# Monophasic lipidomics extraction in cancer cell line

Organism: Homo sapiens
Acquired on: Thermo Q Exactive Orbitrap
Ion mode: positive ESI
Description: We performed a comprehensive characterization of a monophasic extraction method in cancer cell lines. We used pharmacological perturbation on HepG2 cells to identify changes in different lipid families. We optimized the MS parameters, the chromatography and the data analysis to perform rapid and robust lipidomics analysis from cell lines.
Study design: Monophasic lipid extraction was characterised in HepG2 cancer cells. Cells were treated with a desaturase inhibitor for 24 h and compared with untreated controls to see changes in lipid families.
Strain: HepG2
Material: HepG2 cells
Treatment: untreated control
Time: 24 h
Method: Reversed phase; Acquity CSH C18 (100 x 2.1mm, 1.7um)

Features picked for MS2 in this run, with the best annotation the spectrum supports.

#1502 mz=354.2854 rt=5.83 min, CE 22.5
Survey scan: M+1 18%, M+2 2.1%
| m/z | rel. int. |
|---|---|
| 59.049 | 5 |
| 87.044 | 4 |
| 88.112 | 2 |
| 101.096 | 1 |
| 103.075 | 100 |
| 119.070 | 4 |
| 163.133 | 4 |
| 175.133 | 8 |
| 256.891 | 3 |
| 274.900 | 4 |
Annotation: Peaks explained: 175.133 C9H19O3+, 103.075 C5H11O2+, 59.049 C3H7O+. Ion C17H40NO6+, likely [M+NH4]+ of C17H36O6; structure open. Likely class: Organooxygen compounds.
Structure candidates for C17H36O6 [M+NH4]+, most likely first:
- CCCCOCCOCCOCOCCOCCOCCCC, p=0.28
- something else, p=0.72

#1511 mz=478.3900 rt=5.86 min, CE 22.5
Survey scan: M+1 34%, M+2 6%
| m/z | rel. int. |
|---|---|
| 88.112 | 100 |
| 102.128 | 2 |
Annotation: Ion formula C29H52NO4+; adduct and structure open.

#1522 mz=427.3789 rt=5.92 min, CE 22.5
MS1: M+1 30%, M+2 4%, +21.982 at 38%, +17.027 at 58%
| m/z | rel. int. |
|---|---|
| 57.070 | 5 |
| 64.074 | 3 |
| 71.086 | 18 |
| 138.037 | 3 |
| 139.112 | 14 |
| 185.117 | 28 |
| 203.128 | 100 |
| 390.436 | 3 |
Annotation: Peaks explained: 203.128 C10H19O4+, 185.117 C10H17O3+, 71.086 C5H11+. Ion C26H51O4+, likely [M+H]+ of C26H50O4; structure open.
Structure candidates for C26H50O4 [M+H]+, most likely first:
- bis (2ethylhexyl) sebacate, CCCCC(CC)COC(=O)CCCCCCCCC(=O)OCC(CC)CCCC, p=0.30
- Dioctyl sebacate, CCCCCCCCOC(=O)CCCCCCCCC(=O)OCCCCCCCC, p=0.15
- bis(6-methylheptyl) decanedioate, CC(C)CCCCCOC(=O)CCCCCCCCC(=O)OCCCCCC(C)C, p=0.05
- bis(2,2,4-trimethylpentyl) decanedioate, CC(C)CC(C)(C)COC(=O)CCCCCCCCC(=O)OCC(C)(C)CC(C)C, p=0.03
- something else, p=0.47

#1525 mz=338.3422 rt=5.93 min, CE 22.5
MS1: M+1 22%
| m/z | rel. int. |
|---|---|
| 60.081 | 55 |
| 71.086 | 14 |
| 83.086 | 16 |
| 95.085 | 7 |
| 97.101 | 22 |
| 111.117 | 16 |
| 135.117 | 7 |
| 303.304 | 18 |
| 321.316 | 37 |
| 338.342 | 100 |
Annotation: Fragment formulas: 321.316 C22H41O+, 60.081 C3H10N+. Ion formula C22H44NO+; adduct and structure open.

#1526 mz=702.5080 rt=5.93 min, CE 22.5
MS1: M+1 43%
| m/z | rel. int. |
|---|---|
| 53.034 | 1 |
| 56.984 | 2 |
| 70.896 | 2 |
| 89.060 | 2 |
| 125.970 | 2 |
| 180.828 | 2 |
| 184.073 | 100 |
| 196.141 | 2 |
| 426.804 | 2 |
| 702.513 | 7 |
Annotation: Fragments are those of a phosphatidylcholine. Mass fits PC 30:2, C38H72NO8P, as [M+H]+. Sum composition; the individual chains are not resolved.

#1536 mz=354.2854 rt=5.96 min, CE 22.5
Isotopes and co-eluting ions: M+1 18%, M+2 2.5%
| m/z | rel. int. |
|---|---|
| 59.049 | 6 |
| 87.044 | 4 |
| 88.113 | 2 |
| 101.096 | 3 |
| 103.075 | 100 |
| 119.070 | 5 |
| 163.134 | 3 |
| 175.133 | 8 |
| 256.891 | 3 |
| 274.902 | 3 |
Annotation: Ion C17H40NO6+, likely [M+NH4]+ of C17H36O6; structure open. Likely class: Organooxygen compounds.
Structure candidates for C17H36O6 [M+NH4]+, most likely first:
- CCCCOCCOCCOCOCCOCCOCCCC, p=0.28
- something else, p=0.72

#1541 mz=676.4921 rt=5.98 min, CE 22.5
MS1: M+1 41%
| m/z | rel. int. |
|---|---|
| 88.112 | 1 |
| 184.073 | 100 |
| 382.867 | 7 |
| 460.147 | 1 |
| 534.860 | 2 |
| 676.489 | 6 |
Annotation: [M+H]+ of PC 28:1, C36H70NO8P (rule-based lipid annotation). Sum composition; the individual chains are not resolved.

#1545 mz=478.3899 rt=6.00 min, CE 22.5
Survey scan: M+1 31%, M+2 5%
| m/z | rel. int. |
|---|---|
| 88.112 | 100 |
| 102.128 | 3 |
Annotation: Ion formula C29H52NO4+; adduct and structure open.

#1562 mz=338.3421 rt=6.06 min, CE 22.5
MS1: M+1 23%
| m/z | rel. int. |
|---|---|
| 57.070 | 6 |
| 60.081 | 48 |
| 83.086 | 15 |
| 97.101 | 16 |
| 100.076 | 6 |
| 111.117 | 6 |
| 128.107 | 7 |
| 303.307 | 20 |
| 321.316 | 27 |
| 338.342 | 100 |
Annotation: Ion formula C22H44NO+; adduct and structure open.

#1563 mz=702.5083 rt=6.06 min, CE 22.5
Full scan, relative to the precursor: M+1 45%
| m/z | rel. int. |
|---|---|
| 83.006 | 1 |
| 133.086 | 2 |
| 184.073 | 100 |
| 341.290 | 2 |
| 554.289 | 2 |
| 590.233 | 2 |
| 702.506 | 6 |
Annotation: phosphatidylcholine; PC 30:2; C38H72NO8P; [M+H]+. Sum composition; the individual chains are not resolved.

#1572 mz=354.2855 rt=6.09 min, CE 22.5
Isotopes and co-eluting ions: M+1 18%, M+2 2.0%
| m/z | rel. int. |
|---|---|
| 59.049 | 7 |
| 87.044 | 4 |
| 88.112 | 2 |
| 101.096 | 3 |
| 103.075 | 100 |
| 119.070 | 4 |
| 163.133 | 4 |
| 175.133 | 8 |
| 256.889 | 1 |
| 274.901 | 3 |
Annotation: Ion C17H40NO6+, likely [M+NH4]+ of C17H36O6; structure open. Likely class: Organooxygen compounds.
Structure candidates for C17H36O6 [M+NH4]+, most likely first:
- CCCCOCCOCCOCOCCOCCOCCCC, p=0.28
- something else, p=0.72

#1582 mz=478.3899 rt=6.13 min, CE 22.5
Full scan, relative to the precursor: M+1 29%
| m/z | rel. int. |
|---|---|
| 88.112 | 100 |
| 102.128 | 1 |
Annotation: Ion formula C29H52NO4+; adduct and structure open.

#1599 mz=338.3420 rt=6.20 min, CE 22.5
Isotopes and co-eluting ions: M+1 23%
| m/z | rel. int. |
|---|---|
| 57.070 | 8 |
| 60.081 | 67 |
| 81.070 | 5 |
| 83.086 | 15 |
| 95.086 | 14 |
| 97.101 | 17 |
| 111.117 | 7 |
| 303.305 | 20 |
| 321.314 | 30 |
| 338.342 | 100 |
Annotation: Ion C22H44NO+, likely [M+H]+ of C22H43NO; structure open.

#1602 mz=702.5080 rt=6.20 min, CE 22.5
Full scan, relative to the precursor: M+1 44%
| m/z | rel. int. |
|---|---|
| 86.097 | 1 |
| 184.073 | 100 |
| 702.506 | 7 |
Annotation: Ion C38H73NO8P+, likely [M+H]+ of C38H72NO8P; structure open. Likely class: Glycerophospholipids.

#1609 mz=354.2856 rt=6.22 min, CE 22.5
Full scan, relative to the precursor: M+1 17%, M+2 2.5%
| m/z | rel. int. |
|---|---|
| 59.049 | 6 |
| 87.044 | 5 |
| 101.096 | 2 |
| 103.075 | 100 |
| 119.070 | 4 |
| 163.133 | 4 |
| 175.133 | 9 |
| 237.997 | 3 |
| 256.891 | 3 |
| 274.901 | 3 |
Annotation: Peaks explained: 175.133 C9H19O3+, 103.075 C5H11O2+, 87.044 C4H7O2+, 59.049 C3H7O+. Ion C17H40NO6+, likely [M+NH4]+ of C17H36O6; structure open. Likely class: Organooxygen compounds.
Structure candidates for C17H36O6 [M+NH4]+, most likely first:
- CCCCOCCOCCOCOCCOCCOCCCC, p=0.28
- something else, p=0.72

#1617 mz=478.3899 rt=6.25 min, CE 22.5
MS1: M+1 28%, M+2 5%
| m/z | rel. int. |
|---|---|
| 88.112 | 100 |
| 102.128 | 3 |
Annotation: Ion formula C29H52NO4+; adduct and structure open.

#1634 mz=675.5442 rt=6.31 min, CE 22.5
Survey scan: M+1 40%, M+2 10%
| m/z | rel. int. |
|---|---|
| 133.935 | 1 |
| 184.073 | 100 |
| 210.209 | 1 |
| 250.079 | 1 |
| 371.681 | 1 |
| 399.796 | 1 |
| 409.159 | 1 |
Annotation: [M+H]+ of SM 32:1;O2, C37H75N2O6P (rule-based lipid annotation). Only the total of carbons and double bonds is known.

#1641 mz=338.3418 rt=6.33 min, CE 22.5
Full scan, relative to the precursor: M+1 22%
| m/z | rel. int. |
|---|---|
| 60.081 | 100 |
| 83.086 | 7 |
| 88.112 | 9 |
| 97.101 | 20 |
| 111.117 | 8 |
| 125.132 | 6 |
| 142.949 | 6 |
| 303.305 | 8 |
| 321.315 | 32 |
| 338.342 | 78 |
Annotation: Ion C22H44NO+, likely [M+H]+ of C22H43NO; structure open.

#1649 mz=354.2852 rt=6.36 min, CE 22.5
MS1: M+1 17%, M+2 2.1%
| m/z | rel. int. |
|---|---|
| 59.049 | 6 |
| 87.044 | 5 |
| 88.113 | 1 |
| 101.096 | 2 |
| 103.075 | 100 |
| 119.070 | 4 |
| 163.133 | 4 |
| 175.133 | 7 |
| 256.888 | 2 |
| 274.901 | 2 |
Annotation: Ion C17H40NO6+, likely [M+NH4]+ of C17H36O6; structure open. Likely class: Organooxygen compounds.
Structure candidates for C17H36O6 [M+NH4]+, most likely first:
- CCCCOCCOCCOCOCCOCCOCCCC, p=0.28
- something else, p=0.72

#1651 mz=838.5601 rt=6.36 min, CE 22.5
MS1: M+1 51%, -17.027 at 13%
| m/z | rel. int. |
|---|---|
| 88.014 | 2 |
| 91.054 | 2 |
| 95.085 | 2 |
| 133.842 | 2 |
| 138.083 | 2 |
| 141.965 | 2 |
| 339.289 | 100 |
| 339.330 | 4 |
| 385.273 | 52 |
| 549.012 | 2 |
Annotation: Ion formula C46H81NO10P+; adduct and structure open. Likely class: Glycerophospholipids.

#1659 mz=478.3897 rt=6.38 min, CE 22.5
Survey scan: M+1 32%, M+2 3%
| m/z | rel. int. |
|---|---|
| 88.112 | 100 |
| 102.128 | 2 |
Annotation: Ion formula C29H52NO4+; adduct and structure open.

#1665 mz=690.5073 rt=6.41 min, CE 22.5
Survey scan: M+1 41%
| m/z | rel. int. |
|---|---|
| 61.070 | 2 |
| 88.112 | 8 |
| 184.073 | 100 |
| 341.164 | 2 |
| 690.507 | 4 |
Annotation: [M+H]+ of PC 29:1, C37H72NO8P.

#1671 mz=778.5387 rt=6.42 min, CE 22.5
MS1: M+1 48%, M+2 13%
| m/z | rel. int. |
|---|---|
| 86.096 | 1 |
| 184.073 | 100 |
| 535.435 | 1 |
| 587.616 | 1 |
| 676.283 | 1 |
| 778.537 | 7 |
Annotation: [M+H]+ of PC 36:6, C44H76NO8P (rule-based lipid annotation). Only the total of carbons and double bonds is known.

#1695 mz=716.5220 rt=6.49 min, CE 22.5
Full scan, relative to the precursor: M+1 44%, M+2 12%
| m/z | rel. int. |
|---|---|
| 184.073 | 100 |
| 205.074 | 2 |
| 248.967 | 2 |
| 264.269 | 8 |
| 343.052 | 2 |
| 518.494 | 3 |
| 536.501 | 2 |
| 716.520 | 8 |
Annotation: Fragment formulas: 264.269 C18H34N+, 184.073 C5H15NO4P+. Ion formula C39H75NO8P+; adduct and structure open. Likely class: Glycerophospholipids.

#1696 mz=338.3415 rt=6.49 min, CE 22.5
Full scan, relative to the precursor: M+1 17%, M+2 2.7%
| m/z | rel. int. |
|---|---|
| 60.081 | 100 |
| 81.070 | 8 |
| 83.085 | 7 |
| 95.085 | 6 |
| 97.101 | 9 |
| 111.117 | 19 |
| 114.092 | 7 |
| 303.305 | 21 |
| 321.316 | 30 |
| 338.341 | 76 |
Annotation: Ion formula C22H44NO+; adduct and structure open. May be an in-source fragment.

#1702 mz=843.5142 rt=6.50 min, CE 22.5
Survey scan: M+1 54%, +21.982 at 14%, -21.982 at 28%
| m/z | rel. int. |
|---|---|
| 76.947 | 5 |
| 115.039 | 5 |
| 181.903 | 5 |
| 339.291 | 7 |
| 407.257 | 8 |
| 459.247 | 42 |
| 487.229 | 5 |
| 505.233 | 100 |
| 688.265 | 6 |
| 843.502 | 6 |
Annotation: Ion C46H77NaO10P+, likely [M+Na]+ of C46H77O10P; structure open. Likely class: Glycerophospholipids.

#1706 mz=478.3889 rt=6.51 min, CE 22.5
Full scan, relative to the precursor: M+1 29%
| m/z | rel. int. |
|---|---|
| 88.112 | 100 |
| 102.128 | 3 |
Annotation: Ion formula C29H52NO4+; adduct and structure open.

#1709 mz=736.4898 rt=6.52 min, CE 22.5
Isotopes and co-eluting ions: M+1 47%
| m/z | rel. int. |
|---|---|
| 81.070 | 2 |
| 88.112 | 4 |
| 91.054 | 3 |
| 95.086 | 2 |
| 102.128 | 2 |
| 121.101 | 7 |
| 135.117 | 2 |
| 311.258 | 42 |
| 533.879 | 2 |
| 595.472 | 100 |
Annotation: Assigned ions: 311.258 C19H35O3+, 121.101 C9H13+. [M+H]+ of PE 36:6, C41H70NO8P (rule-based lipid annotation).

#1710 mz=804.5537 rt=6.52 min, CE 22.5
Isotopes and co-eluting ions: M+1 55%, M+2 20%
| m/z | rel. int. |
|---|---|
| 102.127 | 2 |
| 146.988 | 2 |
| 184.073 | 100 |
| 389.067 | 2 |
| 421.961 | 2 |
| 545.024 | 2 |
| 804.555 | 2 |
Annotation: Level 3: PC 38:7 | C46H78NO8P | [M+H]+. Only the total of carbons and double bonds is known.

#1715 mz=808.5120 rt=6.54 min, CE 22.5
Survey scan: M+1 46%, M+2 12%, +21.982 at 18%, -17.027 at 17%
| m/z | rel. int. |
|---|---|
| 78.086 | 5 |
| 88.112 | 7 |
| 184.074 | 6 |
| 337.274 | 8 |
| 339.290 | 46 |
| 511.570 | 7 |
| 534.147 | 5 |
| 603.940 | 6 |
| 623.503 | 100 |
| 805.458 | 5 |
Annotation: Fragment formulas: 339.290 C21H39O3+, 337.274 C21H37O3+. PS 38:6, C44H74NO10P, [M+H]+; phosphatidylserine by its class-specific fragments.
